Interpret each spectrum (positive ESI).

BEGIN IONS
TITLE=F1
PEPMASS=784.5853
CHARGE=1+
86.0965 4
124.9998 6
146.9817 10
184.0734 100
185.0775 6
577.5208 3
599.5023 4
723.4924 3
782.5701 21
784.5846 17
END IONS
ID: Ion C44H83NO8P+, likely [M+H]+ of C44H82NO8P; structure open. Class: Glycerophospholipids. RT 767 s.
Fragment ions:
- 124.9998: C2H6O4P+
- 784.5846: precursor

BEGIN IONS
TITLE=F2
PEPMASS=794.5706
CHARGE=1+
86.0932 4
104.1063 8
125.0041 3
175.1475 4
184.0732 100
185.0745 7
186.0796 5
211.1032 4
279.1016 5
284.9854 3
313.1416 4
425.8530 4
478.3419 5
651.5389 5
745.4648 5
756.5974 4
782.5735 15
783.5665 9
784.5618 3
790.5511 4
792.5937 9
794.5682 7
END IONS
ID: Composition C45H81NO8P+; not identified further. Class: Glycerophospholipids. RT 488 s.
Fragment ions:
- 104.1063: C5H14NO+
- 279.1016: C18H15O3+
- 794.5682: precursor

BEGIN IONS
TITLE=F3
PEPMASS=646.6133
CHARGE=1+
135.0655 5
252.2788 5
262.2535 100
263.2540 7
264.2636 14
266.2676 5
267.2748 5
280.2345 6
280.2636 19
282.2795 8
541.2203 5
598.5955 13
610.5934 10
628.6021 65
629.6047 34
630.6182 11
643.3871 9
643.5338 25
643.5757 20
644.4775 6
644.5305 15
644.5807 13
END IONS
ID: Ion C42H80NO3+, likely [M+H]+ of C42H79NO3; structure open. Class: Sphingolipids. RT 825 s.
Fragment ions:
- 262.2535: C18H32N+
- 280.2636: C18H34NO+
- 282.2795: C18H36NO+
- 610.5934: C42H76NO+
- 628.6021: C42H78NO2+

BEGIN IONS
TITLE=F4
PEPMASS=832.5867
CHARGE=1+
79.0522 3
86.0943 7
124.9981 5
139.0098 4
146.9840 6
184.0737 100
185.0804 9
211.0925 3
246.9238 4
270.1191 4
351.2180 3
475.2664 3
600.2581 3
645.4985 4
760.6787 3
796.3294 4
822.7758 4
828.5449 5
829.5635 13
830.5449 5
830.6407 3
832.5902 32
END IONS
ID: Ion C48H83NO8P+, likely [M+H]+ of C48H82NO8P; structure open. Class: Glycerophospholipids. RT 487 s.
Fragment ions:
- 146.9840: C4H4O4P+
- 185.0804: C9H13O4+
- 832.5902: precursor

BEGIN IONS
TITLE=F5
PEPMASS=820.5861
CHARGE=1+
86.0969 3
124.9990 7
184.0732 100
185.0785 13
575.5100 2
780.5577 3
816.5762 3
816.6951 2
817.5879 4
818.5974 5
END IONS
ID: Composition C47H83NO8P+; not identified further. Class: Glycerophospholipids. RT 633 s.
Fragment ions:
- 124.9990: C2H6O4P+

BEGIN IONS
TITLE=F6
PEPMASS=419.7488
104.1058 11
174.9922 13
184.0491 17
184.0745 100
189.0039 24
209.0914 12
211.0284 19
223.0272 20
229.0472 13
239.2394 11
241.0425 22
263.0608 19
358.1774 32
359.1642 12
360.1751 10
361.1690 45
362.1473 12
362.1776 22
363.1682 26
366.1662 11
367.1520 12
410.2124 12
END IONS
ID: No confident match or formula. RT 540 s.

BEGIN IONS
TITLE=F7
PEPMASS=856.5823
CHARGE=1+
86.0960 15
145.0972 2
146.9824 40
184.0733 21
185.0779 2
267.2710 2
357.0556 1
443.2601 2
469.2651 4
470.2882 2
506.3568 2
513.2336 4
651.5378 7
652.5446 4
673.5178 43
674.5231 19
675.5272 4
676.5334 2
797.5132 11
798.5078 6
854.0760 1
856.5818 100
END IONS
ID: Ion C48H84NNaO8P+, likely [M+Na]+ of C48H84NO8P; structure open. Class: Glycerophospholipids. RT 740 s.
Fragment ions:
- 86.0960: C5H12N+
- 146.9824: C2H5NaO4P+
- 506.3568: C24H54NNaO6P+
- 797.5132: C45H75NaO8P+
- 798.5078: C44H74NNaO8P+
- 856.5818: precursor

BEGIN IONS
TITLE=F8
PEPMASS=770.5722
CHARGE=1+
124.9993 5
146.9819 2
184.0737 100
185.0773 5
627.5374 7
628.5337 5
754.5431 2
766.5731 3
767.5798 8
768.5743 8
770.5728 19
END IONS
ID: Ion C43H81NO8P+, likely [M+H]+ of C43H80NO8P; structure open. Class: Glycerophospholipids. RT 592 s.
Fragment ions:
- 124.9993: C2H6O4P+
- 627.5374: C41H71O4+
- 770.5728: precursor

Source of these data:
Instrument: maXis 4G
Run type: blank
Study: Nobel twin study blood plasma
